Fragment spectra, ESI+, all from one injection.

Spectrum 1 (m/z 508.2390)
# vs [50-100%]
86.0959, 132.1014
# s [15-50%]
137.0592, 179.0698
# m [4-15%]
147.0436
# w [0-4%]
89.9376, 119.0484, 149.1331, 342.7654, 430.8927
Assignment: Level 4: C22H38NO12+. Retention time: 2.7 min.
Annotated peaks: 137.0592 = C8H9O2+ | 147.0436 = C9H7O2+ | 179.0698 = C10H11O3+

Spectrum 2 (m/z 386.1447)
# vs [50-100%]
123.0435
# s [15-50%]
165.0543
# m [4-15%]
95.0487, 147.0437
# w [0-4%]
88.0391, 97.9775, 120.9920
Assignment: Ion formula C17H24NO9+; adduct and structure open. Retention time: 2.8 min.
Annotated peaks: 95.0487 = C6H7O+ | 123.0435 = C7H7O2+ | 147.0437 = C9H7O2+ | 165.0543 = C9H9O3+

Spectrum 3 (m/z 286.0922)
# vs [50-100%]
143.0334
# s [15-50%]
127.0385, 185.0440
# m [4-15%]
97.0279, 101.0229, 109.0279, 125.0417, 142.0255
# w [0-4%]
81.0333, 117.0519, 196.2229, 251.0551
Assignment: Likely formula C12H12O7 ([M+NH4]+, ion C12H16NO7+). Retention time: 2.8 min.
Chance of each structure for C12H12O7 [M+NH4]+: (2,3-diacetyloxy-5-hydroxyphenyl) acetate, CC(=O)Oc1cc(O)cc(OC(C)=O)c1OC(C)=O 13% | (3,5-diacetyloxy-4-hydroxyphenyl) acetate, CC(=O)Oc1cc(OC(C)=O)c(O)c(OC(C)=O)c1 (in silico) 11% | other 76%
Annotated peaks: 97.0279 = C5H5O2+ (loss of C7H11NO5) | 101.0229 = C4H5O3+ (loss of C8H11NO4) | 109.0279 = C6H5O2+ (loss of C6H11NO5) | 127.0385 = C6H7O3+ (loss of C6H9NO4) | 143.0334 = C6H7O4+ (loss of C6H9NO3) | 185.0440 = C8H9O5+ (loss of C4H7NO2)

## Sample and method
Species: Sorghum bicolor
MS platform: Orbitrap Fusion
Preparation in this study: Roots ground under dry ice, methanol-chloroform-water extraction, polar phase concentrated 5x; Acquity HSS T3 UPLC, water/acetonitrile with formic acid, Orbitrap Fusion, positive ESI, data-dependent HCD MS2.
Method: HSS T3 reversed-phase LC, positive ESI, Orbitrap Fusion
Strain: accession PI29
Material: root
Study: Sorghum Root Metabolomics
